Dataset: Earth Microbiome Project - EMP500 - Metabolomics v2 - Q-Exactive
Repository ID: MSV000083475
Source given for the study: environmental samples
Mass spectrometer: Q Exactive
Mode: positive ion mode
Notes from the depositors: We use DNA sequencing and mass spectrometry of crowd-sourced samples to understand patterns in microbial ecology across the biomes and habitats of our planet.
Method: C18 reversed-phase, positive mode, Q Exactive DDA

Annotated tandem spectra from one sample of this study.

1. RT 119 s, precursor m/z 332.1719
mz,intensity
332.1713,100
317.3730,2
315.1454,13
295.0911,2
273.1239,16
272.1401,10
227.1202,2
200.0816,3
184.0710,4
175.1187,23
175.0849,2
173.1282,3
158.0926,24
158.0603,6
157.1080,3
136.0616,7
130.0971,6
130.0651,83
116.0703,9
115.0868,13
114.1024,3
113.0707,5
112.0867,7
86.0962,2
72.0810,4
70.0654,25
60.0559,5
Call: Main product ions: 175.1187 C6H15N4O2+, 158.0926 C6H12N3O2+, 130.0651 C9H8N+, 70.0654 C4H8N+. Likely formula C16H21N5O3 ([M+H]+, ion C16H22N5O3+). Class: Carboxylic acids and derivatives.
Structure candidates for C16H21N5O3 [M+H]+, most likely first: N=C(N)NCCCC(NC(=O)Cc1c[nH]c2ccccc12)C(=O)O (in silico) 0.22 | something else 0.78

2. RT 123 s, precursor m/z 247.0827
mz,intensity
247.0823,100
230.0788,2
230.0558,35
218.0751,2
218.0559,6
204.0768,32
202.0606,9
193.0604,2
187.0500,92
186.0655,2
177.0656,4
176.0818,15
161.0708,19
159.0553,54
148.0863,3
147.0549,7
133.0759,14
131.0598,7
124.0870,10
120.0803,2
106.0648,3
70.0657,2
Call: Likely formula C11H10N4O3 ([M+H]+, ion C11H11N4O3+).
Structure candidates for C11H10N4O3 [M+H]+, most likely first: Cc1ccccc1NN=C1C(=O)NC(=O)N=C1O 0.10 | OC1=NC(=C2CCN=C(O)c3[nH]ccc32)C(O)=N1 0.08 | something else 0.82

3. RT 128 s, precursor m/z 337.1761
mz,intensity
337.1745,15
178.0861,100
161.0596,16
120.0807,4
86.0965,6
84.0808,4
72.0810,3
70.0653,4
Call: Assigned ions: 178.0861 C10H12NO2+, 161.0596 C10H9O2+, 120.0807 C8H10N+, 86.0965 C5H12N+, 70.0653 C4H8N+. Likely formula C17H24N2O5 ([M+H]+, ion C17H25N2O5+). Class: Carboxylic acids and derivatives.

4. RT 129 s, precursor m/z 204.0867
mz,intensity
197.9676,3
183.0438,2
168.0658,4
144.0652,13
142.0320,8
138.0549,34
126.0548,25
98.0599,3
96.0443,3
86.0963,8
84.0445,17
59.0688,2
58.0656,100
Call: Fragments: 138.0549 C7H8NO2+, 126.0548 C6H8NO2+, 84.0445 C4H6NO+, 58.0656 C3H8N+. The ion is C8H14NO5+.
Structure candidates, most likely first: 2-Acetamidoglucal, CC(=O)NC1=COC(CO)C(O)C1O as [M+H]+ 0.13 | CC(=O)NC1C2OCC(O2)C(O)C1O as [M+H]+ 0.11 | N-acetylglucosamine, CC(=O)NC1C(O)OC(CO)C(O)C1O as [M+H-H2O]+ 0.11 | CC1=NC2C(O1)OC(CO)C(O)C2O as [M+H]+ 0.06 | something else 0.59

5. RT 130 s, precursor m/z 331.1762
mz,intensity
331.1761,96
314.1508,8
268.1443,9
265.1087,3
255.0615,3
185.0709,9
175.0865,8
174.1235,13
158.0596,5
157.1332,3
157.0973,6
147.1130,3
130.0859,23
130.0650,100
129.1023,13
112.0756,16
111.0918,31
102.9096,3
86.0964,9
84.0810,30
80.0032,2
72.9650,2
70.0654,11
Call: Fragments: 130.0650 C9H8N+, 111.0918 C6H11N2+, 84.0810 C5H10N+. The ion is C17H23N4O3+. Class: Carboxylic acids and derivatives.

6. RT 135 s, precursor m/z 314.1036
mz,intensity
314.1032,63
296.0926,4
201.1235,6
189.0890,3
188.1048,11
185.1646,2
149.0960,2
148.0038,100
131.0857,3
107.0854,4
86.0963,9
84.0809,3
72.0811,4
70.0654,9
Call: Likely formula C12H21NO5S ([M+Na]+, ion C12H21NNaO5S+).

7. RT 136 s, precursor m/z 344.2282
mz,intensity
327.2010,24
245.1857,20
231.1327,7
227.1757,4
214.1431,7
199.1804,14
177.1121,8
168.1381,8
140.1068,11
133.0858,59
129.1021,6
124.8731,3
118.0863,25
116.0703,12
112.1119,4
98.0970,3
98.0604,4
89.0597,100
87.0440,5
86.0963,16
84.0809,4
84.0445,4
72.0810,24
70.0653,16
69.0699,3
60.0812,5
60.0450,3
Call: Assigned ions: 327.2010 C14H31O8+, 133.0858 C6H13O3+, 89.0597 C4H9O2+. The ion is C14H34NO8+. Class: Organooxygen compounds.

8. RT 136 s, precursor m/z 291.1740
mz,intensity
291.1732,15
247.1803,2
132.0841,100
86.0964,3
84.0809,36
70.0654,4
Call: Fragments: 132.0841 C6H14NS+, 84.0809 C5H10N+, 70.0654 C4H8N+. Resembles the [M+H]+ spectrum of Met-Leu (CSCCC(N)C(=O)NC(CC(C)C)C(=O)O, m/z 263.1424); the precursor differs by +C2H4. 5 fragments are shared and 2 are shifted. Formula C13H26N2O3S, [M+H]+. The link is tentative.

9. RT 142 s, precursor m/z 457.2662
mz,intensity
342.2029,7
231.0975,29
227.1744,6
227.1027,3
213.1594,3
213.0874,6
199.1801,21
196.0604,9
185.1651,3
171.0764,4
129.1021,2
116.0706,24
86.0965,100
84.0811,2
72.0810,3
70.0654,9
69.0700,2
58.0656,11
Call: Fragment formulas: 231.0975 C9H15N2O5+, 199.1801 C11H23N2O+, 116.0706 C5H10NO2+, 86.0965 C5H12N+. Likely formula C21H36N4O7 ([M+H]+, ion C21H37N4O7+).

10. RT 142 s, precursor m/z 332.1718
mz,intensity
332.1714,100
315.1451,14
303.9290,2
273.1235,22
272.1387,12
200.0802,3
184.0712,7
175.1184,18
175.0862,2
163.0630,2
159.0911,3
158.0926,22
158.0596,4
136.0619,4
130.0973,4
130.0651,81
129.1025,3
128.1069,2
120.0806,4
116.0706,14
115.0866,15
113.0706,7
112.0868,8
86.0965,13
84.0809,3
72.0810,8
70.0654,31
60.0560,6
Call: Fragment formulas: 273.1235 C15H17N2O3+, 158.0926 C6H12N3O2+, 130.0651 C9H8N+, 70.0654 C4H8N+. Likely formula C16H21N5O3 ([M+H]+, ion C16H22N5O3+). Class: Carboxylic acids and derivatives.
Structure candidates for C16H21N5O3 [M+H]+, most likely first: N=C(N)NCCCC(NC(=O)Cc1c[nH]c2ccccc12)C(=O)O (in silico) 0.22 | something else 0.78

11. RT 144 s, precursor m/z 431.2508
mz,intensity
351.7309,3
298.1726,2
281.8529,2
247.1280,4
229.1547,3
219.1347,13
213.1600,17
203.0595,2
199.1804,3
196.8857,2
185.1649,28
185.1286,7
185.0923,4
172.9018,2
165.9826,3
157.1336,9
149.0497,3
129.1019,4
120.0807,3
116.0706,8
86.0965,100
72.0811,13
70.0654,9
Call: Main product ions: 213.1600 C11H21N2O2+, 185.1649 C10H21N2O+, 86.0965 C5H12N+, 72.0811 C4H10N+. Likely formula C19H34N4O7 ([M+H]+, ion C19H35N4O7+). Class: Polypeptides.

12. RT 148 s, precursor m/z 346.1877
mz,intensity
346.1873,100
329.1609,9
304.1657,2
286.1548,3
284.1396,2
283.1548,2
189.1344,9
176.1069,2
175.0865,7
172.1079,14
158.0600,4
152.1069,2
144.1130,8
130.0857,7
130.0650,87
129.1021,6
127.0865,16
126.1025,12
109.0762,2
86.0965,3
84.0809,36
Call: Main product ions: 130.0650 C9H8N+, 127.0865 C6H11N2O+, 84.0809 C5H10N+. Best ion formula, uncertain: C17H24N5O3+.

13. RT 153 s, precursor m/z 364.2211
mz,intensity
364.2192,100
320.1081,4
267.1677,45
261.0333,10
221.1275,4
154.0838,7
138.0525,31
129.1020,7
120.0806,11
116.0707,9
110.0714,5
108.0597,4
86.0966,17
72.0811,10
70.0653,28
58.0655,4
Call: Main product ions: 267.1677 C12H24N2NaO3+, 138.0525 C5H9NNaO2+, 70.0653 C4H8N+. Likely formula C17H31N3O4 ([M+Na]+, ion C17H31N3NaO4+).
Structure candidates for C17H31N3O4 [M+Na]+, most likely first: Ile-Leu-Pro, CCC(C)C(N)C(=O)NC(CC(C)C)C(=O)N1CCCC1C(=O)O 0.06 | Ile-Ile-Pro, CCC(C)C(N)C(=O)NC(C(=O)N1CCCC1C(=O)O)C(C)CC 0.05 | something else 0.89

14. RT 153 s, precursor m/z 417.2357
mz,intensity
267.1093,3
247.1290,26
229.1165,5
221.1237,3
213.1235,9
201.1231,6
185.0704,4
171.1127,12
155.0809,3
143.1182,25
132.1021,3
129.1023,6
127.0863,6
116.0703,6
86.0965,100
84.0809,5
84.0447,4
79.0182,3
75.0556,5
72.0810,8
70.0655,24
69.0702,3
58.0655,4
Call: Peaks explained: 247.1290 C10H19N2O5+, 143.1182 C7H15N2O+, 86.0965 C5H12N+, 70.0655 C4H8N+. Likely formula C18H32N4O7 ([M+H]+, ion C18H33N4O7+).

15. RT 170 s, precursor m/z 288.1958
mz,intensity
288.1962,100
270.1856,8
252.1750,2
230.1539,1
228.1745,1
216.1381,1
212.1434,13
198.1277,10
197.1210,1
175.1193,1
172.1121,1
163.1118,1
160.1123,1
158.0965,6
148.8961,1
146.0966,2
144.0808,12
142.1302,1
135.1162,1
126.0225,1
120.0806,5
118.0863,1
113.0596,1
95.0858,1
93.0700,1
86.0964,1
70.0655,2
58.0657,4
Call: The ion is C18H26NO2+.

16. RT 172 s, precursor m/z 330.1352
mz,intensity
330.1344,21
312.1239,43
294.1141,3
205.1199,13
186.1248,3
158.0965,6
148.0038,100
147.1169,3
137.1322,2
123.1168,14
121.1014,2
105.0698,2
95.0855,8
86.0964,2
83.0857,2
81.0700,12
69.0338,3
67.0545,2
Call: Peaks explained: 312.1239 C13H23NNaO4S+, 205.1199 C11H18NaO2+, 123.1168 C9H15+, 81.0700 C6H9+. Likely formula C13H25NO5S ([M+Na]+, ion C13H25NNaO5S+).

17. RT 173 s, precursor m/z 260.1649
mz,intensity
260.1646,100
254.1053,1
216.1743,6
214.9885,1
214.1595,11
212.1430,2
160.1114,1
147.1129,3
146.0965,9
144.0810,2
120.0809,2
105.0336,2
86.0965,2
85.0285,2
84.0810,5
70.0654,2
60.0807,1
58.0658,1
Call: Assigned ions: 216.1743 C15H22N+, 214.1595 C15H20N+, 146.0965 C10H12N+, 84.0810 C5H10N+. The ion is C16H22NO2+.

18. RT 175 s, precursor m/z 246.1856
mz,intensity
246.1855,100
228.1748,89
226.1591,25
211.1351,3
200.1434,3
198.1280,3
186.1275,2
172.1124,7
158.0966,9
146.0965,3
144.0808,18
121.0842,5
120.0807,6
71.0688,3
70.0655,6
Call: Main product ions: 228.1748 C16H22N+, 172.1124 C12H14N+, 158.0966 C11H12N+, 144.0808 C10H10N+, 120.0807 C8H10N+, 70.0655 C4H8N+. The ion is C16H24NO+.

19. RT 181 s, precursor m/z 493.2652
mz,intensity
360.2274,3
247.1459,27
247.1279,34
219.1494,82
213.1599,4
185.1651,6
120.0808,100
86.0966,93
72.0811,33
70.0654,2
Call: Fragments: 247.1279 C10H19N2O5+, 219.1494 C13H19N2O+, 185.1651 C10H21N2O+, 120.0808 C8H10N+, 86.0966 C5H12N+, 72.0811 C4H10N+. The ion is C24H37N4O7+.

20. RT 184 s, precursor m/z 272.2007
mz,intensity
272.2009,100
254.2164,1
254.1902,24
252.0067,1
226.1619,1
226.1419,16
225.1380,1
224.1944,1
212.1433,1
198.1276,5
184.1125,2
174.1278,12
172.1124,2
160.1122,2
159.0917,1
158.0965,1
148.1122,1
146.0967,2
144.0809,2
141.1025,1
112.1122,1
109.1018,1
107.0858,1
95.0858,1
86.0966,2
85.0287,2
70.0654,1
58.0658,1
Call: Fragment formulas: 254.1902 C18H24N+, 198.1276 C14H16N+, 174.1278 C12H16N+. The ion is C18H26NO+.

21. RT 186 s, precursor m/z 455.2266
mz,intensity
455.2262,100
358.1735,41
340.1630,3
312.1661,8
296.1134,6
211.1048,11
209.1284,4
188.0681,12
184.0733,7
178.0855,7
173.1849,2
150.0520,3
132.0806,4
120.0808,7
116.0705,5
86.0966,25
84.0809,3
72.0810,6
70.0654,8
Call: Fragment formulas: 358.1735 C17H25N3NaO4+, 211.1048 C8H16N2NaO3+, 188.0681 C9H11NNaO2+, 86.0966 C5H12N+. Likely formula C22H32N4O5 ([M+Na]+, ion C22H32N4NaO5+).

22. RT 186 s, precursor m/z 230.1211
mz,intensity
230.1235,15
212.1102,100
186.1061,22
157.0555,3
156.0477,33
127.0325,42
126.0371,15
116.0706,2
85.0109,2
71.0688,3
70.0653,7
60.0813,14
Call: Assigned ions: 212.1102 C11H18NOS+, 156.0477 C7H10NOS+, 126.0371 C6H8NS+. The ion is C11H20NO2S+.
